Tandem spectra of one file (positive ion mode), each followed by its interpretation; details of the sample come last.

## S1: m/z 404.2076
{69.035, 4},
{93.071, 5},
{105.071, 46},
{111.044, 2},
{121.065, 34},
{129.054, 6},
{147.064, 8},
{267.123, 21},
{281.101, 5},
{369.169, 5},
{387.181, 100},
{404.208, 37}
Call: Likely formula C22H26O6 ([M+NH4]+, ion C22H30NO6+). Estimated probability 0.99. tR 0.5 min.
Candidates for C22H26O6 [M+NH4]+, with the chance of each: 47% Cc1ccc(C2OC3COC(c4ccc(C)cc4)OC3C(C(O)CO)O2)cc1; 6% Cc1cccc(C2OC3COC(c4cccc(C)c4)OC3C(C(O)CO)O2)c1; 5% Cc1ccccc1C1OC2COC(c3ccccc3C)OC2C(C(O)CO)O1; 4% Cc1ccc(C2OCC(C3OC(c4ccc(C)cc4)OC3C(O)CO)O2)cc1; 38% other
Peak formulas, by exact mass: 404.208: C22H30NO6+ (precursor); 387.181: C22H27O6+ loss of NH3; 369.169: C22H25O5+ loss of H2O + NH3; 281.101: C14H17O6+ loss of C8H13N; 267.123: C14H19O5+ loss of C8H11NO; 147.064: C6H11O4+; 129.054: C6H9O3+; 121.065: C8H9O+; 105.071: C8H9+

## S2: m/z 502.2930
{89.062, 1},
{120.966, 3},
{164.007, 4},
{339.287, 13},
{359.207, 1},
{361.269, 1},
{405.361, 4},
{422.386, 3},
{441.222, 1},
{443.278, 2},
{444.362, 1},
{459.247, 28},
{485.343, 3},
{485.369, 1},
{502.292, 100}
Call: Likely formula C23H46NO7P ([M+Na]+, ion C23H46NNaO7P+). Estimated probability 0.99. tR 1.7 min.
Peak formulas, by exact mass: 502.292: C23H46NNaO7P+ (precursor); 459.247: C21H41NaO7P+ loss of C2H5N; 361.269: C21H38NaO3+ loss of C2H8NO4P; 164.007: C2H8NNaO4P+

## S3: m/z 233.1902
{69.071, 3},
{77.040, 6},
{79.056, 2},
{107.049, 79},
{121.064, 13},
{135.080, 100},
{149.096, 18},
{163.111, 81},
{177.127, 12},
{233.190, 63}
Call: The ion is C16H25O+. Estimated probability 1.00. tR 1.2 min.
Peak formulas, by exact mass: 233.190: C16H25O+ (precursor); 177.127: C12H17O+ loss of C4H8; 163.111: C11H15O+ loss of C5H10; 149.096: C10H13O+ loss of C6H12; 135.080: C9H11O+ loss of C7H14; 121.064: C8H9O+ loss of C8H16; 107.049: C7H7O+ loss of C9H18

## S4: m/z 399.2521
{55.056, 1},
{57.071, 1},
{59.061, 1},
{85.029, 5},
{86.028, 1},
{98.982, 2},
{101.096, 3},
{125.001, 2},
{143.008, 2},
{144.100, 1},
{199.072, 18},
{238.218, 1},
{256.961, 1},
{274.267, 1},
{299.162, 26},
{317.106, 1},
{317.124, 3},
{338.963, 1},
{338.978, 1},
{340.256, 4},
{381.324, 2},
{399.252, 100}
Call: Best structure, with high confidence: Tri(butoxyethyl)phosphate, CCCCOCCOP(=O)(OCCOCCCC)OCCOCCCC (C18H39O7P, [M+H]+). Likely class: Organic phosphoric acids and derivatives. Estimated probability 0.92. tR 1.2 min.
Candidates for C18H39O7P [M+H]+, with the chance of each: 92% Tri(butoxyethyl)phosphate, CCCCOCCOP(=O)(OCCOCCCC)OCCOCCCC; 8% other
Peak formulas, by exact mass: 399.252: C18H40O7P+ (precursor); 299.162: C12H28O6P+ loss of C6H12O; 199.072: C6H16O5P+; 101.096: C6H13O+; 85.029: C4H5O2+; 57.071: C4H9+

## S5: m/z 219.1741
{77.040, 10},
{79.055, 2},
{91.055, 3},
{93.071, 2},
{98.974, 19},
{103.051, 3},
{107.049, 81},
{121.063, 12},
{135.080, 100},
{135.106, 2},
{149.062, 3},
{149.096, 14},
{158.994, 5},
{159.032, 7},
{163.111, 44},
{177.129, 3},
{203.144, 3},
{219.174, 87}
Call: The ion is C15H23O+. Estimated probability 0.99. tR 1.1 min.
Peak formulas, by exact mass: 219.174: C15H23O+ (precursor); 163.111: C11H15O+ loss of C4H8; 149.096: C10H13O+ loss of C5H10; 135.080: C9H11O+ loss of C6H12; 107.049: C7H7O+ loss of C8H16

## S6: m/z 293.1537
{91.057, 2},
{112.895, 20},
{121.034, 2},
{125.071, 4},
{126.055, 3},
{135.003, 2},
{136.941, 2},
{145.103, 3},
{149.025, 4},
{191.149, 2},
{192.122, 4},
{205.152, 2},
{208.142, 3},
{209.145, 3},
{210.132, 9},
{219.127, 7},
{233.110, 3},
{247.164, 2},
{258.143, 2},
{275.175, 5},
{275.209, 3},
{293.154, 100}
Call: Unknown. tR 0.5 min.

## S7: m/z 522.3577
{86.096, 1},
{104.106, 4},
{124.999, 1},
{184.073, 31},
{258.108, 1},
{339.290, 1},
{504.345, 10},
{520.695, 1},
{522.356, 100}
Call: LPC 18:1, C26H52NO7P, [M+H]+; lysophosphatidylcholine by its class-specific fragments. tR 1.7 min.
Peak formulas, by exact mass: 522.356: C26H53NO7P+ (precursor); 504.345: C26H51NO6P+ loss of H2O; 184.073: C5H15NO4P+; 124.999: C2H6O4P+; 104.106: C5H14NO+

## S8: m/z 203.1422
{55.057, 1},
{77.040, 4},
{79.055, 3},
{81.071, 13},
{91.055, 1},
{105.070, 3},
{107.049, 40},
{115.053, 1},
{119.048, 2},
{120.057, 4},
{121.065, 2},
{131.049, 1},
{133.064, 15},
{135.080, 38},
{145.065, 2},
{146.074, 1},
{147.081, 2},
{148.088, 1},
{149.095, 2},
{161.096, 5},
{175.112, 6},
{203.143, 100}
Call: The ion is C14H19O+. Estimated probability 1.00. tR 0.8 min.
Peak formulas, by exact mass: 203.143: C14H19O+ (precursor); 175.112: C12H15O+ loss of C2H4; 161.096: C11H13O+ loss of C3H6; 149.095: C10H13O+ loss of C4H6; 147.081: C10H11O+ loss of C4H8; 135.080: C9H11O+ loss of C5H8; 133.064: C9H9O+ loss of C5H10; 121.065: C8H9O+ loss of C6H10; 107.049: C7H7O+ loss of C7H12; 105.070: C8H9+ loss of C6H10O; 81.071: C6H9+ loss of C8H10O

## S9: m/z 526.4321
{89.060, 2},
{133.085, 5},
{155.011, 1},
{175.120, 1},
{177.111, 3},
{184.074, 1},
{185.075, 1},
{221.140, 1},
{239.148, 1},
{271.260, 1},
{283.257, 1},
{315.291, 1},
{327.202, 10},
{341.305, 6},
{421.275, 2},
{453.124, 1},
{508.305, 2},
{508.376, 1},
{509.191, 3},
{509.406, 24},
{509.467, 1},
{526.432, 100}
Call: Likely formula C27H56O8 ([M+NH4]+, ion C27H60NO8+). Estimated probability 0.94. tR 2.1 min.
Candidates for C27H56O8 [M+NH4]+, with the chance of each: 38% CCCCCCCCCCCCCOCCOCCOCCOCCOCCOCCOCCO; 9% CC(C)CCCCCCCCCCOCCOCCOCCOCCOCCOCCOCCO; 53% other
Peak formulas, by exact mass: 526.432: C27H60NO8+ (precursor); 509.406: C27H57O8+ loss of NH3; 327.202: C14H31O8+ loss of C13H29N

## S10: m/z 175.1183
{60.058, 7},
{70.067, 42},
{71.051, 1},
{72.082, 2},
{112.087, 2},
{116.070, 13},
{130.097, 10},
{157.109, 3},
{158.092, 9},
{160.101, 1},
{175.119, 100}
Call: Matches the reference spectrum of Arginine. Formula C6H14N4O2, ion [M+H]+, structure N=C(N)NCCCC(N)C(=O)O. tR 2.3 min.
Peak formulas, by exact mass: 175.119: C6H15N4O2+ (precursor); 158.092: C6H12N3O2+ loss of NH3; 157.109: C6H13N4O+ loss of H2O; 130.097: C5H12N3O+ loss of CH3NO; 116.070: C5H10NO2+ loss of CH5N3; 112.087: C5H10N3+ loss of CH5NO2

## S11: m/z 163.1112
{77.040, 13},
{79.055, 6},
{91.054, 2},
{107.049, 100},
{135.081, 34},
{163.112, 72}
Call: The ion is C11H15O+. Estimated probability 1.00. tR 1.3 min.
Peak formulas, by exact mass: 163.112: C11H15O+ (precursor); 135.081: C9H11O+ loss of C2H4; 107.049: C7H7O+ loss of C4H8

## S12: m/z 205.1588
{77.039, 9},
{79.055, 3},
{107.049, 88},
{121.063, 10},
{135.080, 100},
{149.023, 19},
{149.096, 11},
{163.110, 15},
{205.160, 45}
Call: The ion is C14H21O+. Estimated probability 1.00. tR 0.9 min.
Peak formulas, by exact mass: 205.160: C14H21O+ (precursor); 149.096: C10H13O+ loss of C4H8; 135.080: C9H11O+ loss of C5H10; 107.049: C7H7O+ loss of C7H14; 77.039: C6H5+ loss of C8H16O

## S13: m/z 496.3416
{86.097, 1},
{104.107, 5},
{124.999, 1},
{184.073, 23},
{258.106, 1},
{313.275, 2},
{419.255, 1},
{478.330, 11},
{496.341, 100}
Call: Fragments are those of a lysophosphatidylcholine. Mass fits LPC 16:0, C24H50NO7P, as [M+H]+. tR 1.7 min.
Peak formulas, by exact mass: 496.341: C24H51NO7P+ (precursor); 478.330: C24H49NO6P+ loss of H2O; 184.073: C5H15NO4P+; 124.999: C2H6O4P+; 104.107: C5H14NO+; 86.097: C5H12N+

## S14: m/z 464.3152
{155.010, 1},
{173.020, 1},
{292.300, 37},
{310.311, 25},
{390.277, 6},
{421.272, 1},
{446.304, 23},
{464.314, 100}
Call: Lipid LPE O-18:2 (C23H46NO6P, [M+H]+); chains and positions are not fixed. Estimated probability 0.94. tR 2.2 min.
Peak formulas, by exact mass: 464.314: C23H47NO6P+ (precursor); 446.304: C23H45NO5P+ loss of H2O; 390.277: C20H41NO4P+ loss of C3H6O2; 310.311: C20H40NO+ loss of C3H7O5P; 292.300: C20H38N+ loss of C3H9O6P

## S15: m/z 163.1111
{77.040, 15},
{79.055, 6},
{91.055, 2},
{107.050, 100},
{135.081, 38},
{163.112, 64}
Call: The ion is C11H15O+. Estimated probability 1.00. tR 0.6 min.
Peak formulas, by exact mass: 163.112: C11H15O+ (precursor); 135.081: C9H11O+ loss of C2H4; 107.050: C7H7O+ loss of C4H8; 79.055: C6H7+ loss of C5H8O

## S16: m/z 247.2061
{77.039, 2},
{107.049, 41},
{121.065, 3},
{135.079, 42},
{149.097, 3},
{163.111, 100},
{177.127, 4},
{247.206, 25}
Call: Best ion formula, uncertain: C17H27O+. Estimated probability 0.64. tR 1.5 min.
Peak formulas, by exact mass: 247.206: C17H27O+ (precursor); 177.127: C12H17O+ loss of C5H10; 163.111: C11H15O+ loss of C6H12; 135.079: C9H11O+ loss of C8H16; 107.049: C7H7O+ loss of C10H20

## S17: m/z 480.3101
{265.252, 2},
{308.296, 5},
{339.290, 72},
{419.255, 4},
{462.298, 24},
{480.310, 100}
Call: Fragments are those of a lysophosphatidylethanolamine. Mass fits LPE 18:1, C23H46NO7P, as [M+H]+. tR 1.9 min.
Peak formulas, by exact mass: 480.310: C23H47NO7P+ (precursor); 462.298: C23H45NO6P+ loss of H2O; 419.255: C21H40O6P+ loss of C2H7NO; 339.290: C21H39O3+ loss of C2H8NO4P; 308.296: C20H38NO+ loss of C3H9O6P

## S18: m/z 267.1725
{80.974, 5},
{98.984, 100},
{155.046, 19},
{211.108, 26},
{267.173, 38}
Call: Best structure, with high confidence: Tributyl phosphate, CCCCOP(=O)(OCCCC)OCCCC (C12H27O4P, [M+H]+). Estimated probability 0.92. tR 1.1 min.
Candidates for C12H27O4P [M+H]+, with the chance of each: 92% Tributyl phosphate, CCCCOP(=O)(OCCCC)OCCCC; 8% other
Peak formulas, by exact mass: 267.173: C12H28O4P+ (precursor); 211.108: C8H20O4P+ loss of C4H8; 155.046: C4H12O4P+ loss of C8H16; 98.984: H4O4P+ loss of C12H24; 80.974: H2O3P+ loss of C12H26O

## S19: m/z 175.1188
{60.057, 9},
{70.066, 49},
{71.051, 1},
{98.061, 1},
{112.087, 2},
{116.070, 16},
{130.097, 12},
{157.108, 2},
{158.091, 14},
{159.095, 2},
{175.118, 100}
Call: [M+H]+, C6H14N4O2, C(N)(CCCNC(=N)N)C(=O)O, Arginine [level 2]. tR 1.4 min.
Peak formulas, by exact mass: 175.118: C6H15N4O2+ (precursor); 158.091: C6H12N3O2+ loss of NH3; 157.108: C6H13N4O+ loss of H2O; 130.097: C5H12N3O+ loss of CH3NO; 116.070: C5H10NO2+ loss of CH5N3; 112.087: C5H10N3+ loss of CH5NO2

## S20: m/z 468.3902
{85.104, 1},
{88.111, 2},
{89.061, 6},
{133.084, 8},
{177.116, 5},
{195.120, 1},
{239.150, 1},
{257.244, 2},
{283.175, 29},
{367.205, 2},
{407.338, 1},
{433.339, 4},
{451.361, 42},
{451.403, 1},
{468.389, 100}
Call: Likely formula C24H50O7 ([M+NH4]+, ion C24H54NO7+). Estimated probability 0.96. tR 1.7 min.
Candidates for C24H50O7 [M+NH4]+, with the chance of each: 45% Hexaethylene glycol monododecyl ether, CCCCCCCCCCCCOCCOCCOCCOCCOCCOCCO; 4% CCCCCCCCCCC(C)OCCOCCOCCOCCOCCOCCO (in silico); 3% CCCCCCCC(CCCC)OCCOCCOCCOCCOCCOCCO; 48% other
Peak formulas, by exact mass: 468.389: C24H54NO7+ (precursor); 451.361: C24H51O7+ loss of NH3; 283.175: C12H27O7+ loss of C12H27N

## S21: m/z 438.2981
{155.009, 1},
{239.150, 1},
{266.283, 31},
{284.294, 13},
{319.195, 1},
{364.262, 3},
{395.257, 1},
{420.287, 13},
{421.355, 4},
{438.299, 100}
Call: C21H44NO6P, seen as [M+H]+: LPE O-16:1. The chain is known only by its carbons and double bonds. tR 2.0 min.
Peak formulas, by exact mass: 438.299: C21H45NO6P+ (precursor); 420.287: C21H43NO5P+ loss of H2O; 364.262: C18H39NO4P+ loss of C3H6O2; 284.294: C18H38NO+ loss of C3H7O5P; 266.283: C18H36N+ loss of C3H9O6P; 155.009: C3H8O5P+

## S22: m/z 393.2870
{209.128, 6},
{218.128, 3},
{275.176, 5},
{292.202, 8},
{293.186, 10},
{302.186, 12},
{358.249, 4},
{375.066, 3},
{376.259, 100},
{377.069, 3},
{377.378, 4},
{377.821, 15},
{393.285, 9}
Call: The ion is C21H37N4O3+. Estimated probability 0.97. tR 0.6 min.
Peak formulas, by exact mass: 393.285: C21H37N4O3+ (precursor); 376.259: C21H34N3O3+ loss of NH3; 358.249: C21H32N3O2+ loss of H2O + NH3; 302.186: C19H26O3+•; 293.186: C16H25N2O3+ loss of C5H12N2; 292.202: C16H26N3O2+ loss of C5H11NO; 275.176: C16H23N2O2+ loss of C5H14N2O; 209.128: C11H17N2O2+ loss of C10H20N2O

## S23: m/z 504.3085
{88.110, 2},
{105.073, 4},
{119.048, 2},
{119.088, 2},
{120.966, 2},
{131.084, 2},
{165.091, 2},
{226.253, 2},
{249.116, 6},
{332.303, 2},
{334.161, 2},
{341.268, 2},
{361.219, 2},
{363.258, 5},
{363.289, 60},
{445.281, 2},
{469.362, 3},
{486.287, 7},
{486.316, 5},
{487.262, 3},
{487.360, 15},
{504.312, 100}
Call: lysophosphatidylethanolamine; LPE 20:3; C25H46NO7P; [M+H]+. tR 1.6 min.
Peak formulas, by exact mass: 504.312: C25H47NO7P+ (precursor); 363.289: C23H39O3+ loss of C2H8NO4P

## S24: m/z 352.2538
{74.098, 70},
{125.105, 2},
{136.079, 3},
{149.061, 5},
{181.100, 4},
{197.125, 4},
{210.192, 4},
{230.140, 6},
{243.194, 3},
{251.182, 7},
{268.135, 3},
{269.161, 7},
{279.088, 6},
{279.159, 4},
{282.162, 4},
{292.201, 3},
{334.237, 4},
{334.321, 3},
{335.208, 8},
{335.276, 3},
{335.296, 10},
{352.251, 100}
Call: Unknown. tR 1.5 min.

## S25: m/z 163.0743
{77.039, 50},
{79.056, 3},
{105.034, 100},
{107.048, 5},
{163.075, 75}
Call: The ion is C10H11O2+. Estimated probability 1.00. tR 0.9 min.
Candidates, with the chance of each: 32% Allyl benzoate, C=CCOC(=O)c1ccccc1 as [M+H]+; 7% Benzoylacetone, CC(=O)CC(=O)c1ccccc1 as [M+H]+; 4% cyclopropyl benzoate, O=C(OC1CC1)c1ccccc1 as [M+H]+; 3% 3-hydroxypropyl benzoate, O=C(OCCCO)c1ccccc1 as [M+H-H2O]+; 3% 2-hydroxypropyl benzoate, CC(O)COC(=O)c1ccccc1 as [M+H-H2O]+; 51% other
Peak formulas, by exact mass: 163.075: C10H11O2+ (precursor); 107.048: C7H7O+ loss of C3H4O; 105.034: C7H5O+ loss of C3H6O; 77.039: C6H5+ loss of C4H6O2

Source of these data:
Organism: Mus musculus
Treatment: high-fat diet plus streptozotocin, diet reversed to control
Strain: C57BL/6
Material: dorsal root ganglia
Time: 24 weeks of age
Project: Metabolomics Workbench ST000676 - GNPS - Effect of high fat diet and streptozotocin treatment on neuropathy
